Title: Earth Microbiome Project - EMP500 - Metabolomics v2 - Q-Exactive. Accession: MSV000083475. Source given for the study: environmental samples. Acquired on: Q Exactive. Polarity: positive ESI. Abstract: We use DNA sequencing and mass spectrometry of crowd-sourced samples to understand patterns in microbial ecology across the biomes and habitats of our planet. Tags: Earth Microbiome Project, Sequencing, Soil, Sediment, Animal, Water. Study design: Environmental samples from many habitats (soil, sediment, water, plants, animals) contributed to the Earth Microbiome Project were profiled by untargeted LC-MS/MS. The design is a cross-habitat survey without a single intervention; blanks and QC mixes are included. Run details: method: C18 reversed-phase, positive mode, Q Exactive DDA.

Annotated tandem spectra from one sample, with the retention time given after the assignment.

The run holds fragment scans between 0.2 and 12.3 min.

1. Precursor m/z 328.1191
148.0039 = 100 = C2H7NNaO3S+ loss of C11H16O2, 328.1190 = 22 = precursor, 95.0856 = 21 = C7H11+, 81.0700 = 6 = C6H9+, 202.1201 = 5 = C11H17NNaO+ loss of C2H6O4S
Call: Likely formula C13H23NO5S ([M+Na]+, ion C13H23NNaO5S+). tR 3.0 min.

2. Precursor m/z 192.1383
119.0491 = 100 = C8H7O+ (*C(=O)c1cccc(C)c1), 192.1382 = 92 = precursor, 133.0647 = 16 = C9H9O+ loss of C3H9N, 100.0757 = 8 = C5H10NO+ (*C(=O)N(CC)CC), 105.0696 = 4 = C8H9+ loss of C4H9NO, 72.0447 = 3 = C3H6NO+ loss of C9H12, 58.0656 = 3
Call: Neutral formula C12H17NO ([M+H]+); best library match DEET, SMILES CCN(CC)C(=O)c1cccc(C)c1. tR 4.5 min.

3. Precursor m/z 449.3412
163.1480 = 100 = C12H19+, 123.0439 = 31 = C7H7O2+, 149.1324 = 31, 107.0854 = 19 = C8H11+, 95.0855 = 18 = C7H11+, 109.1011 = 15 = C8H13+, 121.1011 = 14, 81.0700 = 13 = C6H9+, 449.3410 = 12 = precursor, 163.0753 = 11 = C10H11O2+, 135.1166 = 11, 123.1167 = 9, 189.0907 = 8 = C12H13O2+, 93.0698 = 8 = C7H9+, 191.1791 = 8 = C14H23+, 161.0596 = 7 = C10H9O2+, 69.0702 = 7 = C5H9+, 177.1635 = 7 = C13H21+, 149.0596 = 6 = C9H9O2+, 147.1166 = 6 = C11H15+, 161.1324 = 5 = C12H17+, 119.0854 = 5 = C9H11+, 133.1011 = 4 = C10H13+, 203.1793 = 4 = C15H23+, 189.1636 = 4 = C14H21+, 137.0596 = 4 = C8H9O2+, 83.0856 = 4, 97.1011 = 3
Call: Ion formula probably C31H45O2+. tR 5.0 min.

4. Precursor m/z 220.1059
133.0372 = 100 = C5H6N2NaO+ loss of C4H9NO, 146.0689 = 89 = C6H9N3Na+ loss of C3H6O2, 160.0846 = 48 = C7H11N3Na+ loss of C2H4O2, 220.1056 = 47 = precursor, 117.0423 = 39 = C5H6N2Na+ loss of C4H9NO2, 176.1158 = 18 = C8H15N3Na+ loss of CO2, 161.0922 = 11, 176.0796 = 6 = C7H11N3NaO+ loss of C2H4O, 202.9673 = 4, 69.9190 = 4, 106.1298 = 4
Call: Likely formula C9H15N3O2 ([M+Na]+, ion C9H15N3NaO2+). tR 3.7 min.
Possible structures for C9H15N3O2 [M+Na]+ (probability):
  Hercynine, C[N+](C)(C)C(Cc1cnc[nH]1)C(=O)[O-] 0.25
  2-[ethyl(methyl)amino]-3-(1H-imidazol-5-yl)propanoic acid, CCN(C)C(Cc1cnc[nH]1)C(=O)O 0.10
  other 0.65

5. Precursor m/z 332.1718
332.1712 = 100 = precursor, 130.0651 = 81 = C9H8N+, 175.1187 = 24 = C6H15N4O2+ loss of C10H7NO, 115.0865 = 18 = C5H11N2O+, 70.0655 = 16 = C4H8N+, 158.0921 = 16 = C6H12N3O2+ loss of C10H10N2O, 273.1245 = 13, 272.1402 = 11 = C15H18N3O2+ loss of CH4N2O, 116.0703 = 10 = C5H10NO2+, 184.0711 = 9 = C7H10N3O3+ loss of C9H12N2, 315.1458 = 8 = C16H19N4O3+ loss of NH3, 175.0860 = 7 = C10H11N2O+ loss of C6H11N3O2, 86.0968 = 6 = C5H12N+, 112.0873 = 6 = C5H10N3+, 113.0705 = 6 = C5H9N2O+, 229.8335 = 6, 60.0559 = 6, 72.0809 = 5 = C4H10N+, 54.0562 = 4
Call: Likely formula C16H21N5O3 ([M+H]+, ion C16H22N5O3+). Likely class: Carboxylic acids and derivatives. tR 4.7 min.
Possible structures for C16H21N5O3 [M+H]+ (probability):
  N=C(N)NCCCC(NC(=O)Cc1c[nH]c2ccccc12)C(=O)O (in silico) 0.22
  other 0.78

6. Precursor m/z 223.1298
158.0813 = 100 = C7H12NO3+ loss of CH7NO2, 206.1023 = 82 = C8H16NO5+ loss of NH3, 223.1302 = 74 = precursor, 122.0811 = 48 = C4H12NO3+ loss of C4H7NO2, 104.0708 = 33 = C4H10NO2+ loss of C4H9NO3, 188.0917 = 22 = C8H14NO4+ loss of H2O + NH3, 176.0922 = 22 = C7H14NO4+ loss of CH5NO, 132.0656 = 18 = C5H10NO3+ loss of C3H9NO2, 56.0500 = 11 = C3H6N+ loss of C5H13NO5, 140.0703 = 8 = C7H10NO2+ loss of CH9NO3, 84.0446 = 8 = C4H6NO+ loss of C4H13NO4, 146.0814 = 8 = C6H12NO3+ loss of C2H7NO2, 128.0704 = 7 = C6H10NO2+ loss of C2H9NO3, 175.1078 = 5 = C7H15N2O3+ loss of CH4O2, 143.8798 = 4, 155.1194 = 4, 113.0628 = 4
Call: Likely formula C8H18N2O5 ([M+H]+, ion C8H19N2O5+). tR 4.0 min.

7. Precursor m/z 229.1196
229.1210 = 100 = precursor, 131.0491 = 49 = C9H7O+ loss of C4H11NaO, 123.0440 = 30 = C7H7O2+ loss of C6H11Na, 95.0855 = 11 = C7H11+ loss of C6H7NaO2, 187.0753 = 11, 173.0593 = 11, 103.0541 = 8 = C8H7+ loss of C5H11NaO2, 149.0599 = 8 = C9H9O2+ loss of C4H9Na, 201.0902 = 6, 161.0604 = 5, 173.1327 = 5, 119.0853 = 5 = C9H11+ loss of C4H7NaO2, 137.0595 = 5 = C8H9O2+ loss of C5H9Na, 159.1168 = 5 = C12H15+ loss of CH3NaO2, 214.0982 = 5, 93.0698 = 4 = C7H9+ loss of C6H9NaO2, 147.0440 = 4, 81.0700 = 4 = C6H9+ loss of C7H9NaO2, 109.0284 = 4 = C6H5O2+ loss of C7H13Na, 121.1014 = 3, 159.0805 = 3 = C11H11O+ loss of C2H7NaO, 107.0853 = 3 = C8H11+ loss of C5H7NaO2, 200.0826 = 3, 69.0703 = 2 = C5H9+ loss of C8H9NaO2, 98.9841 = 2, 201.1274 = 2, 145.1012 = 2, 147.1165 = 2
Call: Composition C13H18NaO2+; not identified further. Another ion of the same compound would help confirm this. tR 5.1 min.

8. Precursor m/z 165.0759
69.0338 = 100 = C4H5O+ loss of C2H8O4, 83.0493 = 37 = C5H7O+ loss of CH6O4, 85.0285 = 33 = C4H5O2+ loss of C2H8O3, 111.0440 = 20 = C6H7O2+ loss of 3 H2O, 129.0545 = 16 = C6H9O3+ loss of 2 H2O, 103.0389 = 13 = C4H7O3+ loss of C2H6O2, 55.0547 = 10 = C4H7+ loss of C2H6O5, 57.0340 = 9 = C3H5O+ loss of C3H8O4, 71.0494 = 8 = C4H7O+ loss of C2H6O4, 61.0288 = 8 = C2H5O2+ loss of C4H8O3, 87.0442 = 6 = C4H7O2+ loss of C2H6O3, 147.0654 = 6 = C6H11O4+ loss of H2O, 73.0287 = 5 = C3H5O2+ loss of C3H8O3, 81.0700 = 5, 55.0184 = 4 = C3H3O+ loss of C3H10O4, 99.0441 = 4, 95.0857 = 3
Call: Composition C6H13O5+; not identified further. Likely class: Organooxygen compounds. tR 3.1 min.

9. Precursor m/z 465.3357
191.1793 = 100 = C14H23+, 187.0752 = 30 = C12H11O2+, 465.3360 = 28 = precursor, 95.0855 = 16 = C7H11+, 135.1167 = 11, 109.1011 = 11 = C8H13+, 149.1324 = 9, 121.1012 = 8, 123.0439 = 7 = C7H7O2+, 259.1328 = 7 = C16H19O3+, 81.0700 = 7 = C6H9+, 137.1324 = 6 = C10H17+, 161.0596 = 6 = C10H9O2+, 447.3253 = 6 = C31H43O2+ loss of H2O, 163.1479 = 6 = C12H19+, 107.0855 = 5 = C8H11+, 163.0754 = 4 = C10H11O2+, 123.1167 = 4, 69.0702 = 3, 119.0855 = 3
Call: Ion formula probably C31H45O3+. tR 5.1 min.

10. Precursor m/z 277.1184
132.0655 = 100 = C5H10NO3+ loss of C9H7NO, 259.1075 = 60 = C14H15N2O3+ loss of H2O, 277.1184 = 28 = precursor, 228.0909 = 26, 145.0759 = 13 = C9H9N2+ loss of C5H8O4, 201.1024 = 11 = C12H13N2O+ loss of C2H4O3, 104.0708 = 9 = C4H10NO2+ loss of C10H7NO2, 211.0863 = 9 = C13H11N2O+ loss of CH6O3, 57.0340 = 9 = C3H5O+, 229.0968 = 7, 118.0655 = 7 = C8H8N+ loss of C6H9NO4, 130.0649 = 7 = C9H8N+ loss of C5H9NO4, 160.0605 = 6 = C6H10NO4+ loss of C8H7N, 97.9834 = 6, 72.0818 = 6 = C4H10N+, 57.9076 = 5, 79.9254 = 5
Call: Ion formula probably C14H17N2O4+. tR 4.6 min.

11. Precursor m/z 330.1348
148.0038 = 100, 312.1245 = 61 = C13H23NNaO4S+ loss of H2O, 330.1334 = 18 = precursor, 205.1195 = 16 = C11H18NaO2+ loss of C2H7NO3S, 95.0853 = 13 = C7H11+, 81.0700 = 12 = C6H9+, 123.1165 = 8, 96.0039 = 6, 97.1297 = 5
Call: Likely formula C13H25NO5S ([M+Na]+, ion C13H25NNaO5S+). tR 2.9 min.

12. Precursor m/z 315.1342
255.1127 = 100 = C15H15N2O2+ loss of C2H4O2, 227.1179 = 71 = C14H15N2O+ loss of C3H4O3, 297.1228 = 45 = C17H17N2O3+ loss of H2O, 240.0901 = 42 = C14H12N2O2+•, 269.1283 = 35 = C16H17N2O2+ loss of CH2O2, 287.1394 = 33 = C16H19N2O3+ loss of CO, 315.1329 = 12 = precursor, 253.1332 = 9 = C16H17N2O+ loss of CH2O3, 286.1483 = 6
Call: Likely formula C17H18N2O4 ([M+H]+, ion C17H19N2O4+). tR 4.3 min.
